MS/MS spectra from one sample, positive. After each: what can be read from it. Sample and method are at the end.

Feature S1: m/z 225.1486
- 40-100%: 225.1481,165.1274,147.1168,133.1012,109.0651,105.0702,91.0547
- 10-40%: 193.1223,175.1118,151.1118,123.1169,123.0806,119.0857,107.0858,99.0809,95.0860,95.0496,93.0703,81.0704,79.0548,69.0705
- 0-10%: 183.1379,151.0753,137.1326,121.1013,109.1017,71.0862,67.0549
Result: C13H21O3+; most likely C13H20O3 as [M+H]+. No structure assigned. Confidence 0.99. Retention time: 8.3 min.
Ranked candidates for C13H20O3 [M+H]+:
Methyl jasmonate, CCC=CCC1C(=O)CCC1CC(=O)OC: 21%
other: 79%
Peak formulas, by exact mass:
225.1481 C13H21O3+ precursor
193.1223 C12H17O2+ (CH4O lost)
183.1379 C11H19O2+ (C2H2O lost)
175.1118 C12H15O+ (CH6O2 lost)
165.1274 C11H17O+ (C2H4O2 lost)
151.1118 C10H15O+ (C3H6O2 lost)
151.0753 C9H11O2+ (C4H10O lost)
147.1168 C11H15+ (C2H6O3 lost)
137.1326 C10H17+ (C3H4O3 lost)
133.1012 C10H13+ (C3H8O3 lost)
123.1169 C9H15+ (C4H6O3 lost)
123.0806 C8H11O+ (C5H10O2 lost)
121.1013 C9H13+ (C4H8O3 lost)
119.0857 C9H11+ (C4H10O3 lost)
109.1017 C8H13+ (C5H8O3 lost)
109.0651 C7H9O+ (C6H12O2 lost)
107.0858 C8H11+ (C5H10O3 lost)
105.0702 C8H9+ (C5H12O3 lost)
99.0809 C6H11O+ (C7H10O2 lost)
95.0860 C7H11+ (C6H10O3 lost)
95.0496 C6H7O+ (C7H14O2 lost)
93.0703 C7H9+ (C6H12O3 lost)
91.0547 C7H7+ (C6H14O3 lost)
81.0704 C6H9+ (C7H12O3 lost)
79.0548 C6H7+ (C7H14O3 lost)
71.0862 C5H11+ (C8H10O3 lost)
69.0705 C5H9+ (C8H12O3 lost)
67.0549 C5H7+ (C8H14O3 lost)

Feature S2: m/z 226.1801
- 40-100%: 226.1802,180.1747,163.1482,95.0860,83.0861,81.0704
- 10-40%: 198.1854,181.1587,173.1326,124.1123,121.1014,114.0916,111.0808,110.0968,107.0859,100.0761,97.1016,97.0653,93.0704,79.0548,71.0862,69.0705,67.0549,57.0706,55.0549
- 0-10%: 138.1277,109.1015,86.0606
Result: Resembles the [M+H-H2O]+ spectrum of FA 13:1;O2 (m/z 227.1642); the precursor differs by +HN -O. That gives C13H24NO2+. Likely change: O replaced by NH (such as acid to amide). The formula is firmer than the structure. Retention time: 8.5 min.
Peak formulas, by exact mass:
226.1802 C13H24NO2+ precursor
181.1587 C12H21O+ (CH3NO lost)
180.1747 C12H22N+ (CH2O2 lost)
163.1482 C12H19+ (CH5NO2 lost)
138.1277 C9H16N+ (C4H8O2 lost)
124.1123 C8H14N+ (C5H10O2 lost)
121.1014 C9H13+ (C4H11NO2 lost)
114.0916 C6H12NO+ (C7H12O lost)
111.0808 C7H11O+ (C6H13NO lost)
110.0968 C7H12N+ (C6H12O2 lost)
109.1015 C8H13+ (C5H11NO2 lost)
107.0859 C8H11+ (C5H13NO2 lost)
100.0761 C5H10NO+ (C8H14O lost)
97.1016 C7H13+ (C6H11NO2 lost)
97.0653 C6H9O+ (C7H15NO lost)
95.0860 C7H11+ (C6H13NO2 lost)
93.0704 C7H9+ (C6H15NO2 lost)
83.0861 C6H11+ (C7H13NO2 lost)
81.0704 C6H9+ (C7H15NO2 lost)
79.0548 C6H7+ (C7H17NO2 lost)
71.0862 C5H11+ (C8H13NO2 lost)
69.0705 C5H9+ (C8H15NO2 lost)
67.0549 C5H7+ (C8H17NO2 lost)
57.0706 C4H9+ (C9H15NO2 lost)
55.0549 C4H7+ (C9H17NO2 lost)

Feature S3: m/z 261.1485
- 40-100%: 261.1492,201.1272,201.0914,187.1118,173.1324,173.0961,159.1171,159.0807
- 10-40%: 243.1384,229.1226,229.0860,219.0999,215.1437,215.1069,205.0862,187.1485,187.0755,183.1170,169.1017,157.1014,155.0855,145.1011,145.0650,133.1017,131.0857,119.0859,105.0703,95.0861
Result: The ion is C16H21O3+. Confidence 1.00. Retention time: 8.5 min.
Peak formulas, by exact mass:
261.1492 C16H21O3+ precursor
243.1384 C16H19O2+ (H2O lost)
229.1226 C15H17O2+ (CH4O lost)
215.1437 C15H19O+ (CH2O2 lost)
215.1069 C14H15O2+ (C2H6O lost)
205.0862 C12H13O3+ (C4H8 lost)
201.1272 C14H17O+ (C2H4O2 lost)
201.0914 C13H13O2+ (C3H8O lost)
187.1485 C14H19+ (C2H2O3 lost)
187.1118 C13H15O+ (C3H6O2 lost)
187.0755 C12H11O2+ (C4H10O lost)
183.1170 C14H15+ (C2H6O3 lost)
173.1324 C13H17+ (C3H4O3 lost)
173.0961 C12H13O+ (C4H8O2 lost)
169.1017 C13H13+ (C3H8O3 lost)
159.1171 C12H15+ (C4H6O3 lost)
159.0807 C11H11O+ (C5H10O2 lost)
157.1014 C12H13+ (C4H8O3 lost)
155.0855 C12H11+ (C4H10O3 lost)
145.1011 C11H13+ (C5H8O3 lost)
145.0650 C10H9O+ (C6H12O2 lost)
133.1017 C10H13+ (C6H8O3 lost)
131.0857 C10H11+ (C6H10O3 lost)
119.0859 C9H11+ (C7H10O3 lost)
105.0703 C8H9+ (C8H12O3 lost)
95.0861 C7H11+ (C9H10O3 lost)

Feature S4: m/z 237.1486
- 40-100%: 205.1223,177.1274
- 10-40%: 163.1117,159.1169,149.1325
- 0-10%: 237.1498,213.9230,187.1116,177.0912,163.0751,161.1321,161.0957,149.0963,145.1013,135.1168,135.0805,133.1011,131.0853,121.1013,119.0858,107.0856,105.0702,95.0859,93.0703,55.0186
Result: C14H21O3+; most likely C14H20O3 as [M+H]+. No structure assigned. Confidence 0.91. Retention time: 8.5 min.
Peak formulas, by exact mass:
237.1498 C14H21O3+ precursor
205.1223 C13H17O2+ (CH4O lost)
187.1116 C13H15O+ (CH6O2 lost)
177.1274 C12H17O+ (C2H4O2 lost)
177.0912 C11H13O2+ (C3H8O lost)
163.1117 C11H15O+ (C3H6O2 lost)
163.0751 C10H11O2+ (C4H10O lost)
159.1169 C12H15+ (C2H6O3 lost)
149.1325 C11H17+ (C3H4O3 lost)
149.0963 C10H13O+ (C4H8O2 lost)
145.1013 C11H13+ (C3H8O3 lost)
135.1168 C10H15+ (C4H6O3 lost)
135.0805 C9H11O+ (C5H10O2 lost)
133.1011 C10H13+ (C4H8O3 lost)
131.0853 C10H11+ (C4H10O3 lost)
121.1013 C9H13+ (C5H8O3 lost)
119.0858 C9H11+ (C5H10O3 lost)
107.0856 C8H11+ (C6H10O3 lost)
105.0702 C8H9+ (C6H12O3 lost)
93.0703 C7H9+ (C7H12O3 lost)
55.0186 C3H3O+ (C11H18O2 lost)

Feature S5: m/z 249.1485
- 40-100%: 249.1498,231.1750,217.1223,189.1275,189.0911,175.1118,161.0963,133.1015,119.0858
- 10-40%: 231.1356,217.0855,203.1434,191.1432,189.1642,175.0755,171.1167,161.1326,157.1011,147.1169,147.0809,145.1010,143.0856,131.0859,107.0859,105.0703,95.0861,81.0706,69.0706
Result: The ion is C15H21O3+. Confidence 1.00. Retention time: 8.5 min.
Peak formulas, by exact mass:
249.1498 C15H21O3+ precursor
217.1223 C14H17O2+ (CH4O lost)
203.1434 C14H19O+ (CH2O2 lost)
191.1432 C13H19O+ (C2H2O2 lost)
189.1275 C13H17O+ (C2H4O2 lost)
189.0911 C12H13O2+ (C3H8O lost)
175.1118 C12H15O+ (C3H6O2 lost)
175.0755 C11H11O2+ (C4H10O lost)
171.1167 C13H15+ (C2H6O3 lost)
161.1326 C12H17+ (C3H4O3 lost)
161.0963 C11H13O+ (C4H8O2 lost)
157.1011 C12H13+ (C3H8O3 lost)
147.1169 C11H15+ (C4H6O3 lost)
147.0809 C10H11O+ (C5H10O2 lost)
145.1010 C11H13+ (C4H8O3 lost)
143.0856 C11H11+ (C4H10O3 lost)
133.1015 C10H13+ (C5H8O3 lost)
131.0859 C10H11+ (C5H10O3 lost)
119.0858 C9H11+ (C6H10O3 lost)
107.0859 C8H11+ (C7H10O3 lost)
105.0703 C8H9+ (C7H12O3 lost)
95.0861 C7H11+ (C8H10O3 lost)
81.0706 C6H9+ (C9H12O3 lost)
69.0706 C5H9+ (C10H12O3 lost)

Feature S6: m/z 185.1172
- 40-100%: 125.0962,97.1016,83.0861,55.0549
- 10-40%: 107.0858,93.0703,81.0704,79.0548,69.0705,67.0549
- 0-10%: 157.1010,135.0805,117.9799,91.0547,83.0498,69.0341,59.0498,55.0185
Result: The ion is C10H17O3+. Confidence 1.00. Retention time: 8.5 min.
Peak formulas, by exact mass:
135.0805 C9H11O+ (CH6O2 lost)
125.0962 C8H13O+ (C2H4O2 lost)
107.0858 C8H11+ (C2H6O3 lost)
97.1016 C7H13+ (C3H4O3 lost)
93.0703 C7H9+ (C3H8O3 lost)
83.0861 C6H11+ (C4H6O3 lost)
83.0498 C5H7O+ (C5H10O2 lost)
81.0704 C6H9+ (C4H8O3 lost)
79.0548 C6H7+ (C4H10O3 lost)
69.0705 C5H9+ (C5H8O3 lost)
69.0341 C4H5O+ (C6H12O2 lost)
67.0549 C5H7+ (C5H10O3 lost)
55.0549 C4H7+ (C6H10O3 lost)
55.0185 C3H3O+ (C7H14O2 lost)

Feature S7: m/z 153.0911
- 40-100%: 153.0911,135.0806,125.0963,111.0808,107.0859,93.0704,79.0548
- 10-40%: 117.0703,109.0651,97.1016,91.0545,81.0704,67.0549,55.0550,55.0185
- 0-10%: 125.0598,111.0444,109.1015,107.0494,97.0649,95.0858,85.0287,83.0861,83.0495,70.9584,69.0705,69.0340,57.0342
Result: The ion is C9H13O2+. May be an in-source fragment. Confidence 1.00. Retention time: 8.5 min.
Peak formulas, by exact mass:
153.0911 C9H13O2+ precursor
135.0806 C9H11O+ (H2O lost)
125.0963 C8H13O+ (CO lost)
125.0598 C7H9O2+ (C2H4 lost)
117.0703 C9H9+ (2 H2O lost)
111.0808 C7H11O+ (C2H2O lost)
111.0444 C6H7O2+ (C3H6 lost)
109.0651 C7H9O+ (C2H4O lost)
107.0859 C8H11+ (CH2O2 lost)
107.0494 C7H7O+ (C2H6O lost)
97.1016 C7H13+ (C2O2 lost)
97.0649 C6H9O+ (C3H4O lost)
95.0858 C7H11+ (C2H2O2 lost)
93.0704 C7H9+ (C2H4O2 lost)
91.0545 C7H7+ (C2H6O2 lost)
83.0861 C6H11+ (C3H2O2 lost)
83.0495 C5H7O+ (C4H6O lost)
81.0704 C6H9+ (C3H4O2 lost)
79.0548 C6H7+ (C3H6O2 lost)
69.0705 C5H9+ (C4H4O2 lost)
69.0340 C4H5O+ (C5H8O lost)
67.0549 C5H7+ (C4H6O2 lost)
57.0342 C3H5O+ (C6H8O lost)
55.0550 C4H7+ (C5H6O2 lost)
55.0185 C3H3O+ (C6H10O lost)

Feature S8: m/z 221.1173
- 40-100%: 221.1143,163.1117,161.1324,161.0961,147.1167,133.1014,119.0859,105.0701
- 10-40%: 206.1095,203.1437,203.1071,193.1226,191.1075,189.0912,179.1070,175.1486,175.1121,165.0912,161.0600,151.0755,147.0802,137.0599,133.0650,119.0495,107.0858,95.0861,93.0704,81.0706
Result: The ion is C13H17O3+. Confidence 1.00. Retention time: 8.6 min.
Peak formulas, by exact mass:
203.1071 C13H15O2+ (H2O lost)
193.1226 C12H17O2+ (CO lost)
191.1075 C12H15O2+ (CH2O lost)
189.0912 C12H13O2+ (CH4O lost)
179.1070 C11H15O2+ (C2H2O lost)
175.1121 C12H15O+ (CH2O2 lost)
165.0912 C10H13O2+ (C3H4O lost)
163.1117 C11H15O+ (C2H2O2 lost)
161.0961 C11H13O+ (C2H4O2 lost)
161.0600 C10H9O2+ (C3H8O lost)
151.0755 C9H11O2+ (C4H6O lost)
147.1167 C11H15+ (C2H2O3 lost)
147.0802 C10H11O+ (C3H6O2 lost)
137.0599 C8H9O2+ (C5H8O lost)
133.1014 C10H13+ (C3H4O3 lost)
133.0650 C9H9O+ (C4H8O2 lost)
119.0859 C9H11+ (C4H6O3 lost)
119.0495 C8H7O+ (C5H10O2 lost)
107.0858 C8H11+ (C5H6O3 lost)
105.0701 C8H9+ (C5H8O3 lost)
95.0861 C7H11+ (C6H6O3 lost)
93.0704 C7H9+ (C6H8O3 lost)
81.0706 C6H9+ (C7H8O3 lost)

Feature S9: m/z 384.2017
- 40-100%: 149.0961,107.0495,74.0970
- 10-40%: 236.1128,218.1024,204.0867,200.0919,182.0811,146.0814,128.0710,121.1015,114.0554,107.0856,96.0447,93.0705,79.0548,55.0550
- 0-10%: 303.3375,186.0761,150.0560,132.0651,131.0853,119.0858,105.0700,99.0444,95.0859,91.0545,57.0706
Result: The ion is C19H30NO7+. Confidence 0.97. Retention time: 8.6 min.
Peak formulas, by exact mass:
236.1128 C9H18NO6+ (C10H12O lost)
218.1024 C9H16NO5+ (C10H14O2 lost)
204.0867 C8H14NO5+ (C11H16O2 lost)
200.0919 C9H14NO4+ (C10H16O3 lost)
186.0761 C8H12NO4+ (C11H18O3 lost)
182.0811 C9H12NO3+
150.0560 C8H8NO2+
149.0961 C10H13O+
146.0814 C6H12NO3+
132.0651 C5H10NO3+
131.0853 C10H11+
128.0710 C6H10NO2+
121.1015 C9H13+
119.0858 C9H11+
114.0554 C5H8NO2+
107.0856 C8H11+
107.0495 C7H7O+
105.0700 C8H9+
99.0444 C5H7O2+
96.0447 C5H6NO+
95.0859 C7H11+
93.0705 C7H9+
91.0545 C7H7+
79.0548 C6H7+
74.0970 C4H12N+
57.0706 C4H9+
55.0550 C4H7+

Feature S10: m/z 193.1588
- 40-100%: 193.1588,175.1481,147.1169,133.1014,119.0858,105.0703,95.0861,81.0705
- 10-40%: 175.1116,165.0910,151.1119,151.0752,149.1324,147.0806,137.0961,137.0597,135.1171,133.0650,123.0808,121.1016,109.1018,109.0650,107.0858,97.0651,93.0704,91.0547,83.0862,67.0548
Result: The ion is C13H21O+. May be an in-source fragment. Confidence 1.00. Retention time: 8.7 min.
Peak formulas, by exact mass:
193.1588 C13H21O+ precursor
175.1481 C13H19+ (H2O lost)
151.1119 C10H15O+ (C3H6 lost)
149.1324 C11H17+ (C2H4O lost)
147.1169 C11H15+ (C2H6O lost)
137.0961 C9H13O+ (C4H8 lost)
135.1171 C10H15+ (C3H6O lost)
133.1014 C10H13+ (C3H8O lost)
123.0808 C8H11O+ (C5H10 lost)
121.1016 C9H13+ (C4H8O lost)
119.0858 C9H11+ (C4H10O lost)
109.1018 C8H13+ (C5H8O lost)
109.0650 C7H9O+ (C6H12 lost)
107.0858 C8H11+ (C5H10O lost)
105.0703 C8H9+ (C5H12O lost)
97.0651 C6H9O+ (C7H12 lost)
95.0861 C7H11+ (C6H10O lost)
93.0704 C7H9+ (C6H12O lost)
91.0547 C7H7+ (C6H14O lost)
83.0862 C6H11+ (C7H10O lost)
81.0705 C6H9+ (C7H12O lost)
67.0548 C5H7+ (C8H14O lost)

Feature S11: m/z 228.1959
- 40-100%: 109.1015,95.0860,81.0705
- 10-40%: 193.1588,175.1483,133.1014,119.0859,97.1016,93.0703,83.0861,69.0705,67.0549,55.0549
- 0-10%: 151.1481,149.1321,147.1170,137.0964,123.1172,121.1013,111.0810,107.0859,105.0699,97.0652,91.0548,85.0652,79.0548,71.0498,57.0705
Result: The ion is C13H26NO2+. Class: Fatty Acyls. Confidence 1.00. Retention time: 8.7 min.
Peak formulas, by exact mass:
193.1588 C13H21O+ (H2O + NH3 lost)
175.1483 C13H19+ (2 H2O + NH3 lost)
151.1481 C11H19+ (C2H7NO2 lost)
149.1321 C11H17+ (C2H9NO2 lost)
147.1170 C11H15+ (C2H11NO2 lost)
133.1014 C10H13+ (C3H13NO2 lost)
123.1172 C9H15+ (C4H11NO2 lost)
121.1013 C9H13+ (C4H13NO2 lost)
119.0859 C9H11+ (C4H15NO2 lost)
111.0810 C7H11O+ (C6H15NO lost)
109.1015 C8H13+ (C5H13NO2 lost)
107.0859 C8H11+ (C5H15NO2 lost)
105.0699 C8H9+ (C5H17NO2 lost)
97.1016 C7H13+ (C6H13NO2 lost)
97.0652 C6H9O+ (C7H17NO lost)
95.0860 C7H11+ (C6H15NO2 lost)
93.0703 C7H9+ (C6H17NO2 lost)
85.0652 C5H9O+ (C8H17NO lost)
83.0861 C6H11+ (C7H15NO2 lost)
81.0705 C6H9+ (C7H17NO2 lost)
69.0705 C5H9+ (C8H17NO2 lost)
67.0549 C5H7+ (C8H19NO2 lost)
57.0705 C4H9+ (C9H17NO2 lost)
55.0549 C4H7+ (C9H19NO2 lost)

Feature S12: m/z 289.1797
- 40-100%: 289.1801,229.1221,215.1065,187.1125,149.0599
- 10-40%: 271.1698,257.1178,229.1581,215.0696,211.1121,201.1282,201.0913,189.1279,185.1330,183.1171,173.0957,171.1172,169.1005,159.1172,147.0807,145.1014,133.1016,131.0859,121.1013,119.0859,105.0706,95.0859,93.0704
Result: The ion is C18H25O3+. Confidence 1.00. Retention time: 8.8 min.
Peak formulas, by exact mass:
289.1801 C18H25O3+ precursor
271.1698 C18H23O2+ (H2O lost)
229.1221 C15H17O2+ (C3H8O lost)
215.1065 C14H15O2+ (C4H10O lost)
211.1121 C15H15O+ (C3H10O2 lost)
201.1282 C14H17O+ (C4H8O2 lost)
201.0913 C13H13O2+ (C5H12O lost)
189.1279 C13H17O+ (C5H8O2 lost)
187.1125 C13H15O+ (C5H10O2 lost)
185.1330 C14H17+ (C4H8O3 lost)
183.1171 C14H15+ (C4H10O3 lost)
173.0957 C12H13O+ (C6H12O2 lost)
171.1172 C13H15+ (C5H10O3 lost)
159.1172 C12H15+ (C6H10O3 lost)
149.0599 C9H9O2+ (C9H16O lost)
147.0807 C10H11O+ (C8H14O2 lost)
145.1014 C11H13+ (C7H12O3 lost)
133.1016 C10H13+ (C8H12O3 lost)
131.0859 C10H11+ (C8H14O3 lost)
121.1013 C9H13+ (C9H12O3 lost)
119.0859 C9H11+ (C9H14O3 lost)
105.0706 C8H9+ (C10H16O3 lost)
95.0859 C7H11+ (C11H14O3 lost)
93.0704 C7H9+ (C11H16O3 lost)

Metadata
Source given for the study: environmental samples
MS platform: Q Exactive HF
Preparation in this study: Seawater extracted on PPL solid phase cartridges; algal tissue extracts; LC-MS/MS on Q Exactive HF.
Sample metadata: extract: PPL solid phase extraction; water position: Mid_water; material: seawater dissolved organic matter; setting: kelp forest site 2
Title: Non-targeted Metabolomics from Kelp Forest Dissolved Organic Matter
